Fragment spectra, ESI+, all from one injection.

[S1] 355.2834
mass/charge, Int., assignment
67.0542, 571, C5H7+
81.0698, 996, C6H9+
83.0853, 411, C6H11+
95.0854, 974, C7H11+
109.1010, 667, C8H13+
121.1010, 417, C9H13+
123.1166, 445, C9H15+
245.2259, 884, C18H29+
263.2365, 999, C18H31O+ (C3H8O3 lost)
337.2730, 661, C21H37O3+ (H2O lost)
Annotation?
Composition C21H39O4+; not identified further. Elutes at 362 s.

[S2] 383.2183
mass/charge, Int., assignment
109.1010, 18, 
116.1068, 31, 
123.1166, 25, 
163.0362, 111, C7H8NaO3+
243.1714, 681, C15H24NaO+
244.1749, 71, 
311.2941, 16, 
368.3503, 14, 
383.2182, 999, C22H32NaO4+ precursor
What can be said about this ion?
Likely formula C22H32O4 ([M+Na]+, ion C22H32NaO4+). Elutes at 362 s.
Structure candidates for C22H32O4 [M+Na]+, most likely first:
  Guignardone Y, COC1CC(O)C2=C(CC3C(C(C)=CCC=C(C)C)CCC3(C)O2)C1=O (0.22)
  BCA 5, COC1CCC(=O)C(CC2C(C(C)=CCC=C(C)C)=CCC2(C)O)=C1O (0.05)
  not listed (0.73)

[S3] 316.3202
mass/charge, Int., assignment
57.0701, 55, C4H9+
70.0651, 27, 
71.0854, 48, C5H11+
85.1010, 31, C6H13+
88.0755, 91, 
102.0911, 6, 
106.0860, 236, 
107.0896, 5, 
298.3099, 5, 
316.3200, 999, C19H42NO2+ precursor
Which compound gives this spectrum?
Composition C19H42NO2+; not identified further. Elutes at 361 s.

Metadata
Source: Alternaria
Mass spectrometer: Q Exactive
Time: 3 weeks
Extract: ethyl acetate
Material: fungal culture extract
Method: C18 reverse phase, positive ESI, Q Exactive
Title: Chemical and Genetic Fungal Diversity
Keywords: LCMS, ALTERNARIA
